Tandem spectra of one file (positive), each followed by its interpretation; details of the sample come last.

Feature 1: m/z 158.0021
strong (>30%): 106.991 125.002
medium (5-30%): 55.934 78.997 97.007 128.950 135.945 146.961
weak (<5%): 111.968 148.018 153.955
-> No annotation. It comes off at 0.5 min.

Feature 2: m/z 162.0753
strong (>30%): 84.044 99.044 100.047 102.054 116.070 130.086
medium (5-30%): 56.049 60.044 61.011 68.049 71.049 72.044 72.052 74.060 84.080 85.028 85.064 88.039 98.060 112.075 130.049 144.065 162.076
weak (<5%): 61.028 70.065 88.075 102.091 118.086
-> Unassigned. It comes off at 0.7 min.

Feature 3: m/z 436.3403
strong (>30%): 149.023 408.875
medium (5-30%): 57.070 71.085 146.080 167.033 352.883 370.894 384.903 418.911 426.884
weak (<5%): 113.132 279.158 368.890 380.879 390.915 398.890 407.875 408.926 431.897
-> The ion is C26H46NO4+. Class: Benzene and substituted derivatives. Estimated probability 0.95. It comes off at 0.5 min.
Peak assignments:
  57.070 = C4H9+
  71.085 = C5H11+
  149.023 = C8H5O3+
  167.033 = C8H7O4+
Structure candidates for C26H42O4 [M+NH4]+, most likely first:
  0.24 Diisononyl phthalate, CC(C)CCCCCCOC(=O)c1ccccc1C(=O)OCCCCCCC(C)C
  0.03 Dinonyl phthalate, CCCCCCCCCOC(=O)c1ccccc1C(=O)OCCCCCCCCC
  0.73 other

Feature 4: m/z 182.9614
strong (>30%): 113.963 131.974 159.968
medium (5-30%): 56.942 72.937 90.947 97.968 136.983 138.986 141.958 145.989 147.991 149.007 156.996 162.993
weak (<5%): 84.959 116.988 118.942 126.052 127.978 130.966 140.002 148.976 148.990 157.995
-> No confident match or formula. It comes off at 0.6 min.

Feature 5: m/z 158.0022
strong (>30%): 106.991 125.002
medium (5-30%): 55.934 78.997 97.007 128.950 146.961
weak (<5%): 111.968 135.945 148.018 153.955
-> No confident match or formula. It comes off at 0.3 min.

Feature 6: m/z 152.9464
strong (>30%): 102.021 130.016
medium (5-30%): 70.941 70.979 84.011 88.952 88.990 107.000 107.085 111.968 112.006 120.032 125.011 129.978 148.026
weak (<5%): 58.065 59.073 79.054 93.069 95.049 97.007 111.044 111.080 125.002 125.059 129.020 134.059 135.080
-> Unassigned. It comes off at 0.3 min.

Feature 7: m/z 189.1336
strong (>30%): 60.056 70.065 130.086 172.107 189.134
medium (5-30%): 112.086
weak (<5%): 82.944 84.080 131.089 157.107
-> Level 2: Arginine methyl ester | C7H16N4O2 | [M+H]+ | COC(=O)C(N)CCCN=C(N)N. It comes off at 0.6 min.
Peak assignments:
  70.065 = C4H8N+ (C3H9N3O2 lost)
  112.086 = C5H10N3+ (C2H7NO2 lost)
  130.086 = C6H12NO2+ from *CCCC(N)C(=O)OC
  157.107 = C6H13N4O+ (CH4O lost)
  172.107 = C7H14N3O2+ (NH3 lost)
  189.134 = C7H17N4O2+ (precursor)

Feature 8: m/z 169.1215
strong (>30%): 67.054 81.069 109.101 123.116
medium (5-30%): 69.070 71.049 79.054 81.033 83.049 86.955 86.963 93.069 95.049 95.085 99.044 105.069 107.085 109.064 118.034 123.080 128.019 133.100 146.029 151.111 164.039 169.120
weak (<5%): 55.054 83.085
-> The ion is C10H17O2+. Estimated probability 1.00. It comes off at 0.2 min.
Peak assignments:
  55.054 = C4H7+ (C6H10O2 lost)
  67.054 = C5H7+ (C5H10O2 lost)
  69.070 = C5H9+ (C5H8O2 lost)
  71.049 = C4H7O+ (C6H10O lost)
  79.054 = C6H7+ (C4H10O2 lost)
  81.033 = C5H5O+ (C5H12O lost)
  81.069 = C6H9+ (C4H8O2 lost)
  83.049 = C5H7O+ (C5H10O lost)
  83.085 = C6H11+ (C4H6O2 lost)
  93.069 = C7H9+ (C3H8O2 lost)
  95.049 = C6H7O+ (C4H10O lost)
  95.085 = C7H11+ (C3H6O2 lost)
  99.044 = C5H7O2+ (C5H10 lost)
  105.069 = C8H9+ (C2H8O2 lost)
  107.085 = C8H11+ (C2H6O2 lost)
  109.064 = C7H9O+ (C3H8O lost)
  109.101 = C8H13+ (C2H4O2 lost)
  123.080 = C8H11O+ (C2H6O lost)
  123.116 = C9H15+ (CH2O2 lost)
  133.100 = C10H13+ (2 H2O lost)
  151.111 = C10H15O+ (H2O lost)
  169.120 = C10H17O2+ (precursor)

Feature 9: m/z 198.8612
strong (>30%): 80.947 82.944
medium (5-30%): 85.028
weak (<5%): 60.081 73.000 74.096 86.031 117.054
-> No confident match or formula. It comes off at 0.6 min.

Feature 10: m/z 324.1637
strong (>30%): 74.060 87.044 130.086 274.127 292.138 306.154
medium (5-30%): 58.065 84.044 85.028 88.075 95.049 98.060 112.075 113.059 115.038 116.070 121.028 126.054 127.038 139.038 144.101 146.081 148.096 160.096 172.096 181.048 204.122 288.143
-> The ion is C13H26NO8+. Estimated probability 1.00. It comes off at 0.7 min.
Peak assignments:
  58.065 = C3H8N+
  74.060 = C3H8NO+
  84.044 = C4H6NO+
  85.028 = C4H5O2+
  87.044 = C4H7O2+
  88.075 = C4H10NO+
  95.049 = C6H7O+
  98.060 = C5H8NO+
  112.075 = C6H10NO+
  113.059 = C6H9O2+
  115.038 = C5H7O3+
  116.070 = C5H10NO2+
  121.028 = C7H5O2+
  126.054 = C6H8NO2+ (C7H18O6 lost)
  127.038 = C6H7O3+ (C7H19NO5 lost)
  130.086 = C6H12NO2+ (C7H14O6 lost)
  139.038 = C7H7O3+ (C6H19NO5 lost)
  144.101 = C7H14NO2+ (C6H12O6 lost)
  146.081 = C6H12NO3+ (C7H14O5 lost)
  148.096 = C6H14NO3+ (C7H12O5 lost)
  160.096 = C7H14NO3+ (C6H12O5 lost)
  172.096 = C8H14NO3+ (C5H12O5 lost)
  204.122 = C9H18NO4+ (C4H8O4 lost)
  274.127 = C12H20NO6+ (CH6O2 lost)
  288.143 = C13H22NO6+ (2 H2O lost)
  292.138 = C12H22NO7+ (CH4O lost)
  306.154 = C13H24NO7+ (H2O lost)

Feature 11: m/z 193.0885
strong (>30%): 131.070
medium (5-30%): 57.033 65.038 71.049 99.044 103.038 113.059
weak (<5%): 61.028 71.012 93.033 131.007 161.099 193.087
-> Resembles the [M+H]+ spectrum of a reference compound (C[S+](C)CCC(O)CC(=O)[O-], m/z 179.0736); the precursor differs by +CH2. Likely C8H16O3S, observed as [M+H]+. Most simply one more CH2 (methylated form or homolog), position undetermined. The scaffold is a hypothesis. It comes off at 0.7 min.
Peak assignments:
  57.033 = C3H5O+ (C5H12O2S lost)
  61.028 = C2H5O2+ (C6H12OS lost)
  71.012 = C3H3O2+ (C5H14OS lost)
  71.049 = C4H7O+ (C4H10O2S lost)
  99.044 = C5H7O2+ (C3H10OS lost)
  103.038 = C4H7O3+ (C4H10S lost)
  113.059 = C6H9O2+ (C2H8OS lost)
  131.070 = C6H11O3+ (C2H6S lost)
  193.087 = C8H17O3S+ (precursor)

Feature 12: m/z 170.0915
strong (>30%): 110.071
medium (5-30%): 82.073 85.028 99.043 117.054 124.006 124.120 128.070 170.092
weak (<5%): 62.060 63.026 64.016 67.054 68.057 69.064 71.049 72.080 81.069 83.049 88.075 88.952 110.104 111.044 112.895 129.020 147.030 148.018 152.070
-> Likely formula C7H11N3O2 ([M+H]+, ion C7H12N3O2+). Estimated probability 0.93. It comes off at 0.6 min.
Peak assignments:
  62.060 = C2H8NO+ (C5H4N2O lost)
  81.069 = C6H9+ (CH3N3O2 lost)
  85.028 = C4H5O2+ (C3H7N3 lost)
  99.043 = C5H7O2+ (C2H5N3 lost)
  110.071 = C5H8N3+ (C2H4O2 lost)
  111.044 = C6H7O2+ (CH5N3 lost)
  128.070 = C6H10NO2+ (CH2N2 lost)
  170.092 = C7H12N3O2+ (precursor)

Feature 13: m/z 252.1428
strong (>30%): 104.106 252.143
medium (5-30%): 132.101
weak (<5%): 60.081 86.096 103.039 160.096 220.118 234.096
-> Ion formula probably C10H22NO6+. Estimated probability 0.80. It comes off at 0.7 min.
Peak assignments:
  104.106 = C5H14NO+ (C5H8O5 lost)
  132.101 = C6H14NO2+ (C4H8O4 lost)
  160.096 = C7H14NO3+ (C3H8O3 lost)
  252.143 = C10H22NO6+ (precursor)

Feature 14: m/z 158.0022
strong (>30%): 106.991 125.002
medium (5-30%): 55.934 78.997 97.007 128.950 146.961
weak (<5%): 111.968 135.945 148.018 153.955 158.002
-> No annotation. It comes off at 0.4 min.

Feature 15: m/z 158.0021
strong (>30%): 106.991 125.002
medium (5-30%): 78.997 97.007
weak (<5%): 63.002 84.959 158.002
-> Unknown. It comes off at 0.6 min.

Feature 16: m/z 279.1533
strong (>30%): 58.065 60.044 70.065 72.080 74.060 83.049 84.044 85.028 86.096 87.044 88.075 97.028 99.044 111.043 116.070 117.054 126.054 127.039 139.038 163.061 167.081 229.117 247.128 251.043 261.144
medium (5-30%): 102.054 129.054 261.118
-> Ion C11H23N2O6+; neutral C11H22N2O6, RDBE 2; structure open. It comes off at 0.7 min.
Peak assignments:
  58.065 = C3H8N+
  60.044 = C2H6NO+
  70.065 = C4H8N+
  72.080 = C4H10N+
  74.060 = C3H8NO+
  83.049 = C5H7O+ (C6H16N2O5 lost)
  84.044 = C4H6NO+ (C7H17NO5 lost)
  85.028 = C4H5O2+ (C7H18N2O4 lost)
  86.096 = C5H12N+ (C6H11NO6 lost)
  87.044 = C4H7O2+ (C7H16N2O4 lost)
  88.075 = C4H10NO+ (C7H13NO5 lost)
  97.028 = C5H5O2+ (C6H18N2O4 lost)
  99.044 = C5H7O2+ (C6H16N2O4 lost)
  102.054 = C4H8NO2+ (C7H15NO4 lost)
  111.043 = C6H7O2+ (C5H16N2O4 lost)
  116.070 = C5H10NO2+ (C6H13NO4 lost)
  117.054 = C5H9O3+ (C6H14N2O3 lost)
  126.054 = C6H8NO2+ (C5H15NO4 lost)
  127.039 = C6H7O3+ (C5H16N2O3 lost)
  129.054 = C6H9O3+ (C5H14N2O3 lost)
  139.038 = C7H7O3+ (C4H16N2O3 lost)
  167.081 = C8H11N2O2+ (C3H12O4 lost)
  229.117 = C10H17N2O4+ (CH6O2 lost)
  247.128 = C10H19N2O5+ (CH4O lost)
  261.144 = C11H21N2O5+ (H2O lost)

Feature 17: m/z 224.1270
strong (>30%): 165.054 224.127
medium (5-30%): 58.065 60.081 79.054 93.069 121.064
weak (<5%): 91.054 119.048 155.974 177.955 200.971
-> The ion is C12H18NO3+. Estimated probability 1.00. It comes off at 0.3 min.
Peak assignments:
  58.065 = C3H8N+ (C9H10O3 lost)
  60.081 = C3H10N+ (C9H8O3 lost)
  79.054 = C6H7+ (C6H11NO3 lost)
  91.054 = C7H7+ (C5H11NO3 lost)
  93.069 = C7H9+ (C5H9NO3 lost)
  119.048 = C8H7O+ (C4H11NO2 lost)
  121.064 = C8H9O+ (C4H9NO2 lost)
  165.054 = C9H9O3+ (C3H9N lost)
  224.127 = C12H18NO3+ (precursor)

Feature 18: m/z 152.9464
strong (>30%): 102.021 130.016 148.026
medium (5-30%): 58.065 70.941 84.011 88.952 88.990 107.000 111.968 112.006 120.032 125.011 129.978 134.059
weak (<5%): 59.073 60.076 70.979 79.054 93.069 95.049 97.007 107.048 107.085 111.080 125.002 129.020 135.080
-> Not annotated. It comes off at 0.2 min.

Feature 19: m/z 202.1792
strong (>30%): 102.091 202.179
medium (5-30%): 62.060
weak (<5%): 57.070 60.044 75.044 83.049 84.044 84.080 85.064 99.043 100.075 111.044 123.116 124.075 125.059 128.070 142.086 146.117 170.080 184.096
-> Formula C11H23NO2, ion [M+H]+. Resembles 4-Hydroxy-1-(2-hydroxyethyl)-2,2,6,6-tetramethylpiperidine (C1C(O)CC(C)(C)N(CCO)C1(C)C) but not peak for peak; possibly an isomer. It comes off at 0.7 min.
Peak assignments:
  62.060 = C2H8NO+ (C9H16O lost)
  84.080 = C5H10N+ (C6H14O2 lost)
  85.064 = C5H9O+ (C6H15NO lost)
  102.091 = C5H12NO+ (C6H12O lost)
  123.116 = C9H15+ (C2H9NO2 lost)
  146.117 = C7H16NO2+ (C4H8 lost)
  202.179 = C11H24NO2+ (precursor)

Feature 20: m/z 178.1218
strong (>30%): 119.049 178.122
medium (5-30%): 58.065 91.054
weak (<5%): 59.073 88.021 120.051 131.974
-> The ion is C11H16NO+. Class: Benzene and substituted derivatives. Estimated probability 1.00. It comes off at 0.4 min.
Peak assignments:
  58.065 = C3H8N+ (C8H8O lost)
  91.054 = C7H7+ (C4H9NO lost)
  119.049 = C8H7O+ (C3H9N lost)
  178.122 = C11H16NO+ (precursor)
Structure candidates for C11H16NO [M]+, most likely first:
  0.09 (3-formylphenyl)methyl-trimethylazanium, C[N+](C)(C)Cc1cccc(C=O)c1
  0.09 (2-formylphenyl)methyl-trimethylazanium, C[N+](C)(C)Cc1ccccc1C=O
  0.09 trimethyl(phenacyl)azanium, C[N+](C)(C)CC(=O)c1ccccc1
  0.04 (4-formylphenyl)methyl-trimethylazanium, C[N+](C)(C)Cc1ccc(C=O)cc1
  0.69 other

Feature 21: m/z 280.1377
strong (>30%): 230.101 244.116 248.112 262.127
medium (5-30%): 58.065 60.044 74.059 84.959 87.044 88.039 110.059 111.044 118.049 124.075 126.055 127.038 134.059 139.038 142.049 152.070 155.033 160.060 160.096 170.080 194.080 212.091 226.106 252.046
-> Likely formula C11H21NO7 ([M+H]+, ion C11H22NO7+). Estimated probability 0.82. It comes off at 0.8 min.
Peak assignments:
  58.065 = C3H8N+
  60.044 = C2H6NO+
  74.059 = C3H8NO+
  87.044 = C4H7O2+ (C7H15NO5 lost)
  88.039 = C3H6NO2+ (C8H16O5 lost)
  110.059 = C6H8NO+ (C5H14O6 lost)
  111.044 = C6H7O2+ (C5H15NO5 lost)
  118.049 = C4H8NO3+ (C7H14O4 lost)
  124.075 = C7H10NO+ (C4H12O6 lost)
  126.055 = C6H8NO2+ (C5H14O5 lost)
  127.038 = C6H7O3+ (C5H15NO4 lost)
  134.059 = C8H8NO+ (C3H14O6 lost)
  139.038 = C7H7O3+ (C4H15NO4 lost)
  142.049 = C6H8NO3+ (C5H14O4 lost)
  152.070 = C8H10NO2+ (C3H12O5 lost)
  160.060 = C6H10NO4+ (C5H12O3 lost)
  160.096 = C7H14NO3+ (C4H8O4 lost)
  170.080 = C8H12NO3+ (C3H10O4 lost)
  194.080 = C10H12NO3+ (CH10O4 lost)
  212.091 = C10H14NO4+ (CH8O3 lost)
  226.106 = C11H16NO4+ (3 H2O lost)
  230.101 = C10H16NO5+ (CH6O2 lost)
  244.116 = C11H18NO5+ (2 H2O lost)
  248.112 = C10H18NO6+ (CH4O lost)
  262.127 = C11H20NO6+ (H2O lost)

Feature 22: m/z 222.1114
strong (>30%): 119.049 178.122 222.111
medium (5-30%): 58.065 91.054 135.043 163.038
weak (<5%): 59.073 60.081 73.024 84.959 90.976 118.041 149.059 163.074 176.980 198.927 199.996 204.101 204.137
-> The ion is C12H16NO3+. Estimated probability 1.00. It comes off at 0.2 min.
Peak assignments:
  58.065 = C3H8N+ (C9H8O3 lost)
  60.081 = C3H10N+ (C9H6O3 lost)
  91.054 = C7H7+ (C5H9NO3 lost)
  119.049 = C8H7O+ (C4H9NO2 lost)
  135.043 = C8H7O2+ (C4H9NO lost)
  163.038 = C9H7O3+ (C3H9N lost)
  163.074 = C10H11O2+ (C2H5NO lost)
  178.122 = C11H16NO+ (CO2 lost)
  222.111 = C12H16NO3+ (precursor)
Structure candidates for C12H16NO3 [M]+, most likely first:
  0.09 C[N+](C)(C)CC(=O)c1ccc(C(=O)O)cc1 (in silico)
  0.07 C[N+](C)(C)C(C(=O)O)C(=O)c1ccccc1 (in silico)
  0.84 other

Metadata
Listed for the study as a whole: environmental samples, Synechococcus
Mass spectrometer: Q Exactive Plus
Preparation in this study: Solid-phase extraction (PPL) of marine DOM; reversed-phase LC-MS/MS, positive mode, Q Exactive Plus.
Method: positive mode MS2, Q Exactive Plus
Material: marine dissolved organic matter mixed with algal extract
Study: DOM Inter-Laboratory-LCMS-2021-Lab030
Keywords: DOM, Interlab study
